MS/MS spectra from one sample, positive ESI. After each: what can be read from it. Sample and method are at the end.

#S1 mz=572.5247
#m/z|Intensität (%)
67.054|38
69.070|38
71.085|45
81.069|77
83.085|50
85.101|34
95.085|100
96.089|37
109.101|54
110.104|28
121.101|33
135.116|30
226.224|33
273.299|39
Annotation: diacylglycerol; DG 31:0; C34H66O5; [M+NH4]+. tR 1758 s.
Peaks:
- 135.116: C10H15+
- 121.101: C9H13+
- 109.101: C8H13+
- 95.085: C7H11+
- 85.101: C6H13+
- 83.085: C6H11+
- 81.069: C6H9+
- 71.085: C5H11+
- 69.070: C5H9+
- 67.054: C5H7+

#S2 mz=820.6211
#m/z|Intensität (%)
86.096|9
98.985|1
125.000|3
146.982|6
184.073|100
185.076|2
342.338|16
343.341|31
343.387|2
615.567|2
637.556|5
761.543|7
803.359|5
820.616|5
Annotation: Lipid PC O-40:6 (C48H86NO7P, [M+H]+); chains and positions are not fixed. tR 1760 s.
Peaks:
- 820.616: C48H87NO7P+ (precursor)
- 184.073: C5H15NO4P+
- 86.096: C5H12N+

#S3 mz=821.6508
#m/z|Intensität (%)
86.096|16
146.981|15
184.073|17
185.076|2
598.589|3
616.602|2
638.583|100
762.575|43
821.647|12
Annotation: Ion C46H91N2NaO6P+, likely [M+Na]+ of C46H91N2O6P; structure open. Class: Sphingolipids. tR 1764 s.
Peaks:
- 821.647: C46H91N2NaO6P+ (precursor)
- 762.575: C43H82NNaO6P+ loss of C3H9N
- 146.981: C2H5NaO4P+
- 86.096: C5H12N+

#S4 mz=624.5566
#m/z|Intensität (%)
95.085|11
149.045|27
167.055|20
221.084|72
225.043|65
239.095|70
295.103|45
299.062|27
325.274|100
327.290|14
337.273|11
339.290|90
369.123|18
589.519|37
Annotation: Precursor ion composition C38H74NO5+; no structure assigned. tR 1764 s.
Peaks:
- 589.519: C38H69O4+ loss of H2O + NH3
- 339.290: C24H37N+•
- 337.273: C21H37O3+
- 149.045: C5H9O5+
- 95.085: C7H11+

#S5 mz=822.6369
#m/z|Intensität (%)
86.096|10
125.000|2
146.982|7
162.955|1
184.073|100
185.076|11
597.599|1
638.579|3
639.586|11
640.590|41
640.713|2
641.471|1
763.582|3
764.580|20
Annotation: Ion C48H89NO7P+, likely [M+H]+ of C48H88NO7P; structure open. Class: Glycerophospholipids. tR 1766 s.
Peaks:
- 639.586: C47H75+
- 184.073: C5H15NO4P+
- 86.096: C5H12N+

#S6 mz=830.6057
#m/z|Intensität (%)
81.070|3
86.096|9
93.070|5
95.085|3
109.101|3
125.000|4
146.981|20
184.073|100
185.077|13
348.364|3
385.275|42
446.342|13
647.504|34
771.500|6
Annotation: The ion is C49H85NO7P+. Class: Glycerophospholipids. tR 1767 s.
Peaks:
- 446.342: C31H44NO+
- 385.275: C28H35N+•
- 184.073: C5H15NO4P+
- 93.070: C7H9+
- 86.096: C5H12N+

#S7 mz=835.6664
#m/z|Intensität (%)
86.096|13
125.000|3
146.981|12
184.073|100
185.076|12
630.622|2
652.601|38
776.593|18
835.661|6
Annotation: The ion is C47H93N2NaO6P+. Class: Sphingolipids. tR 1769 s.
Peaks:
- 835.661: C47H93N2NaO6P+ (precursor)
- 776.593: C44H84NNaO6P+ loss of C3H9N
- 652.601: C44H78NO2+
- 146.981: C2H5NaO4P+
- 86.096: C5H12N+

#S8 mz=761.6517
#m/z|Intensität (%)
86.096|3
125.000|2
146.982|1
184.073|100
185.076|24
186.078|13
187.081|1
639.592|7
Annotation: [M+H]+ of SM 38:0;O2, C43H89N2O6P (rule-based lipid annotation). tR 1771 s.
Peaks:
- 184.073: C5H15NO4P+

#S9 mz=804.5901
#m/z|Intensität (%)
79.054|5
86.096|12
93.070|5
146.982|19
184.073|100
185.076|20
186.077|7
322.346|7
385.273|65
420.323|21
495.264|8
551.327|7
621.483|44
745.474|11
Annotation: The ion is C47H83NO7P+. Class: Glycerophospholipids. tR 1772 s.
Peaks:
- 621.483: C34H70O7P+
- 420.323: C22H47NO4P+
- 385.273: C25H37O3+
- 322.346: C22H44N+
- 184.073: C5H15NO4P+
- 93.070: C7H9+
- 86.096: C5H12N+
- 79.054: C6H7+

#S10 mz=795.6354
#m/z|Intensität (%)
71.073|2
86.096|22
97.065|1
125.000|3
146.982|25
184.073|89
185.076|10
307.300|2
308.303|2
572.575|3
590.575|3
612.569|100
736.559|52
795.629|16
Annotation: Ion C44H89N2NaO6P+, likely [M+Na]+ of C44H89N2O6P; structure open. tR 1773 s.
Peaks:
- 795.629: C44H89N2NaO6P+ (precursor)
- 736.559: C41H80NNaO6P+ loss of C3H9N
- 146.982: C2H5NaO4P+
- 86.096: C5H12N+

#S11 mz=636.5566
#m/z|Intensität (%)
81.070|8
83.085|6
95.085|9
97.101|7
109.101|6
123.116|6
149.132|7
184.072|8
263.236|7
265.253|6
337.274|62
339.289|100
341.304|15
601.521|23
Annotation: Fragments are those of a diacylglycerol. Mass fits DG 18:1_18:2, C39H70O5, as [M+NH4]+. Double-bond positions are not determined. tR 1774 s.
Peaks:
- 341.304: C21H41O3+
- 339.289: C21H39O3+
- 337.274: C21H37O3+
- 265.253: C18H33O+
- 263.236: C18H31O+
- 149.132: C11H17+
- 123.116: C9H15+
- 109.101: C8H13+
- 97.101: C7H13+
- 95.085: C7H11+
- 83.085: C6H11+
- 81.070: C6H9+

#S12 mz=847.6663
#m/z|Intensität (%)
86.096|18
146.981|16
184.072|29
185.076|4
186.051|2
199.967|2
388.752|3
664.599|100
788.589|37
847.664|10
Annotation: Ion C48H93N2NaO6P+, likely [M+Na]+ of C48H93N2O6P; structure open. Class: Sphingolipids. tR 1776 s.
Peaks:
- 847.664: C48H93N2NaO6P+ (precursor)
- 788.589: C45H84NNaO6P+ loss of C3H9N
- 146.981: C2H5NaO4P+
- 86.096: C5H12N+

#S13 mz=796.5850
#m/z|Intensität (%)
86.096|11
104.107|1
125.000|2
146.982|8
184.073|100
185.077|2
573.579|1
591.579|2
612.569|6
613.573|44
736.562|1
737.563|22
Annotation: Ion C45H83NO8P+, likely [M+H]+ of C45H82NO8P; structure open. Class: Glycerophospholipids. tR 1779 s.
Peaks:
- 613.573: C38H77O5+
- 612.569: C41H74NO2+
- 184.073: C5H15NO4P+
- 86.096: C5H12N+

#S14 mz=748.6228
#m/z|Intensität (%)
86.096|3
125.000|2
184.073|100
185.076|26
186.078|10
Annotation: Level 3: PC O-34:0 | C42H86NO7P | [M+H]+. tR 1783 s.
Peaks:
- 184.073: C5H15NO4P+

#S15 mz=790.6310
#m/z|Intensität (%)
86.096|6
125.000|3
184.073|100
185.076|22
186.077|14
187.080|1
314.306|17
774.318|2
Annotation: Lipid: PC 36:0 (C44H88NO8P, [M+H]+). tR 1783 s.
Peaks:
- 184.073: C5H15NO4P+
- 86.096: C5H12N+

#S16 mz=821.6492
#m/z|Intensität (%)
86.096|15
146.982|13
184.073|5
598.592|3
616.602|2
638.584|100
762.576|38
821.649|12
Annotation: Ion C46H91N2NaO6P+, likely [M+Na]+ of C46H91N2O6P; structure open. Class: Sphingolipids. tR 1787 s.
Peaks:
- 821.649: C46H91N2NaO6P+ (precursor)
- 762.576: C43H82NNaO6P+ loss of C3H9N
- 146.982: C2H5NaO4P+
- 86.096: C5H12N+

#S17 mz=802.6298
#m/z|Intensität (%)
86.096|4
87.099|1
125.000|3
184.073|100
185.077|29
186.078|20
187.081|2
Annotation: PC 37:1, C45H88NO8P, [M+H]+; phosphatidylcholine by its class-specific fragments. tR 1787 s.
Peaks:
- 184.073: C5H15NO4P+
- 86.096: C5H12N+

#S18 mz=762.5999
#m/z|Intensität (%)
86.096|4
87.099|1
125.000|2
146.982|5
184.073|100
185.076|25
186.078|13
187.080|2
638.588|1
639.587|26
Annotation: Ion C42H85NO8P+, likely [M+H]+ of C42H84NO8P; structure open. Class: Glycerophospholipids. tR 1788 s.
Peaks:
- 184.073: C5H15NO4P+

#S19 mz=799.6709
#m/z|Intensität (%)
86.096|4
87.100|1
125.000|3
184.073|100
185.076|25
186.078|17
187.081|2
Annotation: Level 3: SM 41:2;O2 | C46H91N2O6P | [M+H]+. Sum composition; the individual chains are not resolved. tR 1790 s.
Peaks:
- 186.078: C11H10N2O+•
- 184.073: C5H15NO4P+
- 86.096: C5H12N+

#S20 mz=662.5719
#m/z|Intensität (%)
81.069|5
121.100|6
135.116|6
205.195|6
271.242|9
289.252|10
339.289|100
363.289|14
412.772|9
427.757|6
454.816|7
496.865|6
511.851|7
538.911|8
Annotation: Level 3: DG 18:1_20:3 | C41H72O5 | [M+NH4]+. tR 1792 s.
Peaks:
- 363.289: C23H39O3+
- 339.289: C21H39O3+
- 289.252: C20H33O+
- 271.242: C20H31+
- 205.195: C15H25+
- 135.116: C10H15+
- 121.100: C9H13+
- 81.069: C6H9+

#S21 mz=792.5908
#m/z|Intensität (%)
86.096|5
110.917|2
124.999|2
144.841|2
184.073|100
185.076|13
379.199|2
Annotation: [M+H]+ of PC O-38:6, C46H82NO7P (rule-based lipid annotation). tR 1792 s.
Peaks:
- 184.073: C5H15NO4P+
- 86.096: C5H12N+

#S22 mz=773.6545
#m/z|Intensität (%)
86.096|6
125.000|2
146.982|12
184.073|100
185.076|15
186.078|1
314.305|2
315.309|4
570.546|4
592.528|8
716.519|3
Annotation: Lipid SM 39:1;O2 (C44H89N2O6P, [M+H]+); chains and positions are not fixed. tR 1798 s.
Peaks:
- 184.073: C5H15NO4P+
- 86.096: C5H12N+

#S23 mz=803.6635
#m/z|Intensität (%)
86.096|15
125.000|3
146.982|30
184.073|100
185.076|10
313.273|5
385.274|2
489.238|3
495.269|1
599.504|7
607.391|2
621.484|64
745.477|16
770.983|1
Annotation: Ion C45H92N2O7P+, likely [M+NH4]+ of C45H88NO7P; structure open. Class: Glycerophospholipids. tR 1800 s.
Peaks:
- 621.484: C34H70O7P+
- 313.273: C19H37O3+
- 184.073: C5H15NO4P+
- 86.096: C5H12N+

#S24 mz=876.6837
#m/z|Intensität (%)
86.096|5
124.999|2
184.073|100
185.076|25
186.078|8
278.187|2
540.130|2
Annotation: Level 3: PC O-44:6 | C52H94NO7P | [M+H]+. tR 1805 s.
Peaks:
- 184.073: C5H15NO4P+
- 86.096: C5H12N+

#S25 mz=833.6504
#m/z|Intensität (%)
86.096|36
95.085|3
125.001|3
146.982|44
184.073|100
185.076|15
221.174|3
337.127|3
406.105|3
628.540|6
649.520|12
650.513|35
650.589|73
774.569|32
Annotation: The ion is C47H91N2NaO6P+. Class: Sphingolipids. tR 1808 s.
Peaks:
- 649.520: C39H72NO4P+•
- 146.982: C2H5NaO4P+
- 86.096: C5H12N+

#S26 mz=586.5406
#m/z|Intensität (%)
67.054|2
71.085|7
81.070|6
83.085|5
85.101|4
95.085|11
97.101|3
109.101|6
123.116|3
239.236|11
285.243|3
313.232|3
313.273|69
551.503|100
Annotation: Fragments are those of a diacylglycerol. Mass fits DG 16:0_16:0, C35H68O5, as [M+NH4]+. tR 1811 s.
Peaks:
- 551.503: C35H67O4+ loss of H2O + NH3
- 313.273: C19H37O3+
- 239.236: C16H31O+
- 109.101: C8H13+
- 95.085: C7H11+
- 85.101: C6H13+
- 83.085: C6H11+
- 81.070: C6H9+
- 71.085: C5H11+

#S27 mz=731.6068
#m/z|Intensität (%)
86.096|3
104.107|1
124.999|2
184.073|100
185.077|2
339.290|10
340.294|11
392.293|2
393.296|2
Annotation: Level 3: SM 36:1;O2 | C41H83N2O6P | [M+H]+. tR 1812 s.
Peaks:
- 184.073: C5H15NO4P+

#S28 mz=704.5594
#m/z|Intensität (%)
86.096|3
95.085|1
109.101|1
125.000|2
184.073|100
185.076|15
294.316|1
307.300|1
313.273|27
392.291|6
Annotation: [M+H]+ of PC O-31:1, C39H78NO7P (rule-based lipid annotation). tR 1812 s.
Peaks:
- 392.291: C20H43NO4P+
- 313.273: C19H37O3+
- 184.073: C5H15NO4P+

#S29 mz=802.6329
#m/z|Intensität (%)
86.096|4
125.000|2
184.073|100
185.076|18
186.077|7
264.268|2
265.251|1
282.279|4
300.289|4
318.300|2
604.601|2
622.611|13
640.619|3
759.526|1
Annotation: [M+H]+ of PC 37:1, C45H88NO8P (rule-based lipid annotation). tR 1813 s.
Peaks:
- 622.611: C40H80NO3+
- 282.279: C18H36NO+
- 184.073: C5H15NO4P+

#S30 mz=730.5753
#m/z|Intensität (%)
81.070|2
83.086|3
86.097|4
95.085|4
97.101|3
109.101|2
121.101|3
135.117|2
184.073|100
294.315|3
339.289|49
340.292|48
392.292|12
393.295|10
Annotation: The ion is C41H81NO7P+. Class: Glycerophospholipids. tR 1815 s.
Peaks:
- 392.292: C20H43NO4P+
- 339.289: C21H39O3+
- 184.073: C5H15NO4P+
- 86.097: C5H12N+

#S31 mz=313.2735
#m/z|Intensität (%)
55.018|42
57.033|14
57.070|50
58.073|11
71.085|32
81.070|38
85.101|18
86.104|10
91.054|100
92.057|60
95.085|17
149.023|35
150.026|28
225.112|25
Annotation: The ion is C19H37O3+. May be an in-source fragment. tR 1819 s.
Peaks:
- 95.085: C7H11+
- 91.054: C7H7+
- 85.101: C6H13+
- 81.070: C6H9+
- 71.085: C5H11+
- 57.070: C4H9+
- 57.033: C3H5O+
- 55.018: C3H3O+

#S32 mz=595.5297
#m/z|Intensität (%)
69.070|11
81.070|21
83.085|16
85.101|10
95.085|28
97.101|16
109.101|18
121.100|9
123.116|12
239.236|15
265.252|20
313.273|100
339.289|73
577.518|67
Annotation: Best ion formula, uncertain: C37H71O5+. This ion alone may not settle the call. tR 1821 s.
Peaks:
- 577.518: C37H69O4+ loss of H2O
- 339.289: C21H39O3+
- 313.273: C19H37O3+
- 265.252: C18H33O+
- 239.236: C16H31O+
- 123.116: C9H15+
- 121.100: C9H13+
- 109.101: C8H13+
- 97.101: C7H13+
- 95.085: C7H11+
- 85.101: C6H13+
- 83.085: C6H11+
- 81.070: C6H9+
- 69.070: C5H9+

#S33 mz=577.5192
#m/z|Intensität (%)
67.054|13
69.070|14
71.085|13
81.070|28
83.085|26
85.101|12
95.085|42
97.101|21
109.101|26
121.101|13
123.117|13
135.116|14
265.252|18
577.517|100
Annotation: The ion is C37H69O4+. Class: Glycerolipids. tR 1823 s.
Peaks:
- 577.517: C37H69O4+ (precursor)
- 265.252: C18H33O+
- 135.116: C10H15+
- 123.117: C9H15+
- 121.101: C9H13+
- 109.101: C8H13+
- 97.101: C7H13+
- 95.085: C7H11+
- 85.101: C6H13+
- 83.085: C6H11+
- 81.070: C6H9+
- 71.085: C5H11+
- 69.070: C5H9+
- 67.054: C5H7+

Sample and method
Sample origin: Homo sapiens
Acquired on: Orbitrap Eclipse
Study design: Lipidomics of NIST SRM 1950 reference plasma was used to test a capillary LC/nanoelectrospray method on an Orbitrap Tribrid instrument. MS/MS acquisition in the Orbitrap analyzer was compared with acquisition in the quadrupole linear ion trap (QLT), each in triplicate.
Sample metadata: material: plasma (NIST SRM 1950 reference material)
Project: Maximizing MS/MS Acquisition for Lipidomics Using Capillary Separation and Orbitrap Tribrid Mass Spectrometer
